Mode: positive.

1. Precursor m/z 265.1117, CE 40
strong (>30%): 122.071 [C6H8N3+] 144.048 [C6H10NOS+]
medium (5-30%): 55.935 72.938 81.045 [C4H5N2+] 83.086 [C6H11+] 84.960 95.086 [C7H11+] 208.883 216.759 226.893 237.908 247.241 265.113 [C12H17N4OS+ precursor]
ID: Composition C12H17N4OS+; not identified further. Class: Diazines. RT 3.8 min.

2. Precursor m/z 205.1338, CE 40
strong (>30%): 205.133 [C12H17N2O+ precursor]
medium (5-30%): 58.066 [C3H8N+]
weak (<5%): 108.081 145.966 146.060 177.957 190.996 191.971
ID: C12H17N2O+; most likely C12H16N2O as [M+H]+. No structure assigned. RT 3.9 min.
Candidates for C12H16N2O [M+H]+, with the chance of each: N-Methylcytisine, CN1CC2CC(C1)c1cccc(=O)n1C2 (0.49) | not listed (0.51)

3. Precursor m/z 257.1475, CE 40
strong (>30%): 140.068 [C5H11NNaO2+]
medium (5-30%): 57.071 [C4H9+] 74.097 [C4H12N+] 203.883 257.147 [C10H22N2NaO4+ precursor]
weak (<5%): 55.055 55.935 84.960 104.107 108.045 112.039 184.912 200.918 212.129
ID: Composition C10H22N2NaO4+; not identified further. RT 3.9 min.

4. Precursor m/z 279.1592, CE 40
strong (>30%): 149.023 [C8H5O3+]
medium (5-30%): 57.071 [C4H9+] 67.055 [C5H7+] 81.070 [C6H9+] 84.960 95.086 [C7H11+] 174.900 206.888 208.884 224.899 248.901 251.070 265.903 279.163
ID: Composition C16H23O4+; not identified further. Class: Benzene and substituted derivatives. RT 3.9 min.
Candidates for C16H22O4 [M+H]+, with the chance of each: Dibutyl phthalate, CCCCOC(=O)c1ccccc1C(=O)OCCCC (0.30) | Diisobutyl phthalate, CC(C)COC(=O)c1ccccc1C(=O)OCC(C)C (0.06) | not listed (0.64)

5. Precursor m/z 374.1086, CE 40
strong (>30%): 124.039 [C6H6NO2+] 198.076 [C9H12NO4+]
medium (5-30%): 85.029 [C4H5O2+] 106.029 [C6H4NO+] 180.066 [C9H10NO3+] 300.969 309.084 354.836 374.109 [C15H20NO10+ precursor]
ID: Composition C15H20NO10+; not identified further. Class: Organooxygen compounds. RT 4.0 min.

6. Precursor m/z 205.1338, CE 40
strong (>30%): 205.133 [C12H17N2O+ precursor]
medium (5-30%): 58.066 [C3H8N+]
weak (<5%): 108.081 145.967 146.060 176.981 177.956 190.996 191.972
ID: C12H17N2O+; most likely C12H16N2O as [M+H]+. No structure assigned. RT 4.0 min.
Candidates for C12H16N2O [M+H]+, with the chance of each: N-Methylcytisine, CN1CC2CC(C1)c1cccc(=O)n1C2 (0.49) | not listed (0.51)

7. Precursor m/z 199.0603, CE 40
strong (>30%): 140.047 [C7H8O3+•]
medium (5-30%): 74.097 95.050 [C6H7O+] 123.044 [C7H7O2+ loss of C2H4O3] 125.023 [C6H5O3+ loss of C3H6O2] 155.070 [C8H11O3+ loss of CO2] 159.013 181.049 [C9H9O4+ loss of H2O] 184.970 199.061 [C9H11O5+ precursor]
weak (<5%): 53.039 [C4H5+] 167.034 [C8H7O4+ loss of CH4O] 168.974 174.986
ID: Neutral formula C9H10O5 ([M+H]+); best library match Syringic acid, SMILES COc1cc(C(=O)O)cc(OC)c1O. Stereochemistry is not determined. Compound class: Benzenoids / Benzene and substituted derivatives. RT 4.1 min.

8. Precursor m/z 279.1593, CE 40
strong (>30%): 149.023 [C8H5O3+] 217.160 [C15H21O+ loss of CH2O3]
medium (5-30%): 55.935 57.070 [C4H9+] 67.055 [C5H7+] 81.070 [C6H9+] 84.960 95.086 [C7H11+] 167.085 [C13H11+] 174.899 206.888 208.883 224.898 248.901
ID: Composition C16H23O4+; not identified further. Class: Benzene and substituted derivatives. RT 4.1 min.
Candidates for C16H22O4 [M+H]+, with the chance of each: Dibutyl phthalate, CCCCOC(=O)c1ccccc1C(=O)OCCCC (0.26) | Diisobutyl phthalate, CC(C)COC(=O)c1ccccc1C(=O)OCC(C)C (0.06) | 2-Methyl butyl propyl phthalate, CCCOC(=O)c1ccccc1C(=O)OCC(C)CC (0.04) | Octyl hydrogen phthalate, CCCCCCCCOC(=O)c1ccccc1C(=O)O (0.03) | not listed (0.61)

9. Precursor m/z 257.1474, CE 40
strong (>30%): 140.068 [C5H11NNaO2+]
medium (5-30%): 55.935 57.071 [C4H9+] 74.097 [C4H12N+] 84.960 218.815 257.148 [C10H22N2NaO4+ precursor]
weak (<5%): 69.070 97.028 [C5H5O2+] 104.107 [C5H14NO+] 183.912 203.883 212.129 240.087
ID: Composition C10H22N2NaO4+; not identified further. RT 4.1 min.

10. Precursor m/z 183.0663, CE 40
strong (>30%): 105.034 [C7H5O+ loss of C2H6O3] 166.050
medium (5-30%): 55.935 95.050 [C6H7O+ loss of C3H4O3] 105.935 106.936 123.044 [C7H7O2+ loss of C2H4O2] 123.945 136.972 148.039 150.963 155.070 [C8H11O3+ loss of CO] 168.974 183.065 [C9H11O4+ precursor]
ID: Composition C9H11O4+; not identified further. RT 4.1 min.

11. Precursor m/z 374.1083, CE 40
strong (>30%): 124.040 [C6H6NO2+] 198.077 [C9H12NO4+]
medium (5-30%): 85.029 [C4H5O2+] 106.029 [C6H4NO+] 113.023 [C5H5O3+] 141.018 [C6H5O4+] 180.066 [C9H10NO3+] 258.823 261.898 300.946 300.986 323.926 354.109 374.107 [C15H20NO10+ precursor]
ID: Composition C15H20NO10+; not identified further. Class: Organooxygen compounds. RT 4.1 min.

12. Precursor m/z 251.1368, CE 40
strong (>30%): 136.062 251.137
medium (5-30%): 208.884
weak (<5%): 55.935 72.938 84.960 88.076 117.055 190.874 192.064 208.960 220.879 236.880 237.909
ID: Composition C11H20N2NaO3+; not identified further. Another ion of the same compound would help confirm this. RT 4.1 min.

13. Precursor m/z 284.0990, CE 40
strong (>30%): 152.056 [C5H6N5O+]
weak (<5%): 135.030 153.041 153.060 226.893 270.838
ID: C10H14N5O5+; most likely C10H13N5O5 as [M+H]+. No structure assigned. Class: Purine nucleosides. RT 4.2 min.
Candidates for C10H13N5O5 [M+H]+, with the chance of each: Guanosine, Nc1nc2c(ncn2C2OC(CO)C(O)C2O)c(=O)[nH]1 (0.38) | not listed (0.62)

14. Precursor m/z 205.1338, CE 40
strong (>30%): 205.133 [C12H17N2O+ precursor]
medium (5-30%): 58.066 [C3H8N+]
weak (<5%): 108.081 146.060 177.957 190.997 191.973
ID: C12H17N2O+; most likely C12H16N2O as [M+H]+. No structure assigned. RT 4.2 min.
Candidates for C12H16N2O [M+H]+, with the chance of each: N-Methylcytisine, CN1CC2CC(C1)c1cccc(=O)n1C2 (0.49) | not listed (0.51)

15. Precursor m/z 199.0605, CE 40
strong (>30%): 140.047 [C7H8O3+•]
medium (5-30%): 74.097 95.050 [C6H7O+] 123.044 [C7H7O2+ loss of C2H4O3] 125.023 [C6H5O3+ loss of C3H6O2] 155.070 [C8H11O3+ loss of CO2] 159.013 181.049 [C9H9O4+ loss of H2O] 184.969 199.061 [C9H11O5+ precursor]
weak (<5%): 53.039 [C4H5+] 167.034 [C8H7O4+ loss of CH4O] 168.975 174.985
ID: Level 2: Syringic acid | C9H10O5 | [M+H]+ | COc1cc(C(=O)O)cc(OC)c1O. Compound class: Benzenoids / Benzene and substituted derivatives. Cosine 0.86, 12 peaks. RT 4.2 min.

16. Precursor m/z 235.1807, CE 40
strong (>30%): 86.097 [C5H12N+] 235.180 [C14H23N2O+ precursor]
medium (5-30%): 72.081 [C4H10N+] 84.960 88.076 [C4H10NO+] 118.086 146.060 160.076 202.896 220.906
weak (<5%): 58.066 72.938 176.984 192.912
ID: C14H23N2O+; most likely C14H22N2O as [M+H]+. No structure assigned. Class: Carboxylic acids and derivatives. RT 4.3 min.

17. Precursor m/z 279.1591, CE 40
strong (>30%): 149.023 [C8H5O3+] 215.799
medium (5-30%): 55.935 57.071 [C4H9+] 81.070 [C6H9+] 84.960 95.086 [C7H11+] 174.901 206.889 208.884 215.774 248.900 251.071 266.912
ID: Composition C16H23O4+; not identified further. Class: Benzene and substituted derivatives. RT 4.3 min.
Candidates for C16H22O4 [M+H]+, with the chance of each: Dibutyl phthalate, CCCCOC(=O)c1ccccc1C(=O)OCCCC (0.26) | Diisobutyl phthalate, CC(C)COC(=O)c1ccccc1C(=O)OCC(C)C (0.08) | Octyl hydrogen phthalate, CCCCCCCCOC(=O)c1ccccc1C(=O)O (0.06) | 2-Methyl butyl propyl phthalate, CCCOC(=O)c1ccccc1C(=O)OCC(C)CC (0.05) | MEHP, CCCCC(CC)COC(=O)c1ccccc1C(=O)O (0.05) | not listed (0.50)

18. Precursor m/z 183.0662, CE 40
strong (>30%): 105.034 [C7H5O+ loss of C2H6O3] 166.050
medium (5-30%): 55.935 95.050 [C6H7O+ loss of C3H4O3] 105.935 106.936 123.044 [C7H7O2+ loss of C2H4O2] 123.945 136.972 148.039 150.963 155.071 [C8H11O3+ loss of CO] 168.974 183.065 [C9H11O4+ precursor]
ID: Composition C9H11O4+; not identified further. RT 4.3 min.

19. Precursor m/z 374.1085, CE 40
strong (>30%): 124.039 [C6H6NO2+] 198.076 [C9H12NO4+]
medium (5-30%): 73.029 [C3H5O2+] 85.029 [C4H5O2+] 106.029 [C6H4NO+] 141.018 [C6H5O4+] 180.065 [C9H10NO3+] 219.004 300.965 374.108 [C15H20NO10+ precursor]
weak (<5%): 73.041 162.870 336.217
ID: C15H20NO10+; most likely C15H19NO10 as [M+H]+. No structure assigned. Class: Organooxygen compounds. RT 4.3 min.
Candidates for C15H19NO10 [M+H]+, with the chance of each: O=C(OCC(O)COC1OC(C(=O)O)C(O)C(O)C1O)c1cccnc1 (in silico) (0.15) | O=C(OCC(CO)OC1OC(C(=O)O)C(O)C(O)C1O)c1cccnc1 (in silico) (0.06) | not listed (0.79)

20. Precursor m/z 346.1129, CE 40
strong (>30%): 148.040 [C8H6NO2+] 166.050 [C8H8NO3+] 184.060 [C8H10NO4+] 300.952
medium (5-30%): 84.032 291.736 317.875
ID: C14H20NO9+; most likely C14H19NO9 as [M+H]+. No structure assigned. RT 4.4 min.

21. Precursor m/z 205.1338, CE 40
strong (>30%): 205.133 [C12H17N2O+ precursor]
medium (5-30%): 58.066 [C3H8N+]
weak (<5%): 90.948 108.081 145.966 146.060 177.956 190.997 191.972
ID: C12H17N2O+; most likely C12H16N2O as [M+H]+. No structure assigned. RT 4.4 min.
Candidates for C12H16N2O [M+H]+, with the chance of each: N-Methylcytisine, CN1CC2CC(C1)c1cccc(=O)n1C2 (0.49) | not listed (0.51)

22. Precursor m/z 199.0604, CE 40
strong (>30%): 140.046 [C7H8O3+•]
medium (5-30%): 74.097 95.050 [C6H7O+] 123.044 [C7H7O2+ loss of C2H4O3] 125.023 [C6H5O3+ loss of C3H6O2] 155.070 [C8H11O3+ loss of CO2] 159.013 181.049 [C9H9O4+ loss of H2O] 184.969 199.060 [C9H11O5+ precursor]
weak (<5%): 53.039 [C4H5+] 167.034 [C8H7O4+ loss of CH4O] 168.974 174.985
ID: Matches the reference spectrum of Syringic acid. Formula C9H10O5, ion [M+H]+, structure COc1cc(C(=O)O)cc(OC)c1O. (Benzenoids / Benzene and substituted derivatives). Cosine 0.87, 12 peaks. RT 4.4 min.

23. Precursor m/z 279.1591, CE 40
strong (>30%): 149.023 [C8H5O3+] 216.901
medium (5-30%): 57.071 [C4H9+] 67.055 [C5H7+] 72.938 84.960 174.901 206.889 208.884 220.907 224.899 226.895 248.900 266.912
ID: Composition C16H23O4+; not identified further. Class: Benzene and substituted derivatives. RT 4.4 min.
Candidates for C16H22O4 [M+H]+, with the chance of each: Dibutyl phthalate, CCCCOC(=O)c1ccccc1C(=O)OCCCC (0.26) | Diisobutyl phthalate, CC(C)COC(=O)c1ccccc1C(=O)OCC(C)C (0.06) | 2-Methyl butyl propyl phthalate, CCCOC(=O)c1ccccc1C(=O)OCC(C)CC (0.05) | Octyl hydrogen phthalate, CCCCCCCCOC(=O)c1ccccc1C(=O)O (0.03) | not listed (0.60)

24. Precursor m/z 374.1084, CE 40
strong (>30%): 124.039 [C6H6NO2+] 198.076 [C9H12NO4+]
medium (5-30%): 85.029 [C4H5O2+] 106.029 [C6H4NO+] 113.023 [C5H5O3+] 141.018 [C6H5O4+] 180.066 [C9H10NO3+] 300.974 374.108 [C15H20NO10+ precursor]
weak (<5%): 71.013 73.029 125.043 131.034 199.080
ID: Composition C15H20NO10+; not identified further. Class: Organooxygen compounds. RT 4.5 min.

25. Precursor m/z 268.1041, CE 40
strong (>30%): 136.062 [C5H6N5+] 152.057 [C5H6N5O+]
medium (5-30%): 253.880
weak (<5%): 117.055 124.039 135.030 150.055 151.059 153.040 180.889 197.891 215.993 216.020 268.106 [C10H14N5O4+ precursor]
ID: Composition C10H14N5O4+; not identified further. RT 4.5 min.

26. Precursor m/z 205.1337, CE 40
strong (>30%): 205.133 [C12H17N2O+ precursor]
medium (5-30%): 58.066 [C3H8N+]
weak (<5%): 108.081 145.967 146.060 163.977 177.957 190.996 191.972
ID: C12H17N2O+; most likely C12H16N2O as [M+H]+. No structure assigned. RT 4.6 min.
Candidates for C12H16N2O [M+H]+, with the chance of each: N-Methylcytisine, CN1CC2CC(C1)c1cccc(=O)n1C2 (0.49) | not listed (0.51)

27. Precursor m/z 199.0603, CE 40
strong (>30%): 140.047 [C7H8O3+•]
medium (5-30%): 74.097 95.050 [C6H7O+] 123.044 [C7H7O2+ loss of C2H4O3] 125.024 [C6H5O3+ loss of C3H6O2] 155.070 [C8H11O3+ loss of CO2] 159.013 181.050 [C9H9O4+ loss of H2O] 184.970 199.060 [C9H11O5+ precursor]
weak (<5%): 53.039 [C4H5+] 100.076 167.034 [C8H7O4+ loss of CH4O] 168.974
ID: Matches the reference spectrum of Syringic acid. Formula C9H10O5, ion [M+H]+, structure COc1cc(C(=O)O)cc(OC)c1O. (Benzenoids > Benzene and substituted derivatives). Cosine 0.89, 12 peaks. RT 4.6 min.

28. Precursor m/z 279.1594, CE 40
strong (>30%): 149.023 [C8H5O3+]
medium (5-30%): 57.071 [C4H9+] 67.055 [C5H7+] 81.070 [C6H9+] 84.960 95.086 [C7H11+] 174.900 192.912 215.114 215.140 224.899 248.901 261.910 279.163 [C16H23O4+ precursor]
ID: Composition C16H23O4+; not identified further. Class: Benzene and substituted derivatives. RT 4.6 min.
Candidates for C16H22O4 [M+H]+, with the chance of each: Dibutyl phthalate, CCCCOC(=O)c1ccccc1C(=O)OCCCC (0.26) | Diisobutyl phthalate, CC(C)COC(=O)c1ccccc1C(=O)OCC(C)C (0.06) | 2-Methyl butyl propyl phthalate, CCCOC(=O)c1ccccc1C(=O)OCC(C)CC (0.05) | Octyl hydrogen phthalate, CCCCCCCCOC(=O)c1ccccc1C(=O)O (0.04) | not listed (0.59)

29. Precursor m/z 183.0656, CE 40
strong (>30%): 95.050 [C6H7O+ loss of C3H4O3] 105.034 [C7H5O+ loss of C2H6O3] 123.044 [C7H7O2+ loss of C2H4O2]
medium (5-30%): 55.935 90.948 105.935 106.936 123.945 137.060 [C8H9O2+ loss of CH2O2] 150.962 155.034 [C7H7O4+ loss of C2H4] 155.070 [C8H11O3+ loss of CO] 168.974 183.065 [C9H11O4+ precursor]
ID: Composition C9H11O4+; not identified further. RT 4.6 min.

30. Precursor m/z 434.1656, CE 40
strong (>30%): 85.029 [C4H5O2+] 110.060 [C6H8NO+] 217.756 434.166 [C18H28NO11+ precursor]
medium (5-30%): 127.039 [C6H7O3+] 134.060 [C8H8NO+] 145.050 [C6H9O4+] 152.070 [C8H10NO2+] 247.853 254.101 272.113 [C12H18NO6+] 273.095 300.975 429.730
ID: C18H28NO11+; most likely C18H27NO11 as [M+H]+. No structure assigned. RT 4.6 min.

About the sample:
Organism: Triticum aestivum
MS platform: Thermo Q Exactive HF-X Orbitrap
Sample metadata: material: grain; method: positive polarity, C18; extract: 80% methanol; strain: Zhoumai 22; chromatography: Reversed phase; Thermo Hypersil GOLD C18 (100 x 2.1mm, 1.9um); sample source: wheat grains
Title: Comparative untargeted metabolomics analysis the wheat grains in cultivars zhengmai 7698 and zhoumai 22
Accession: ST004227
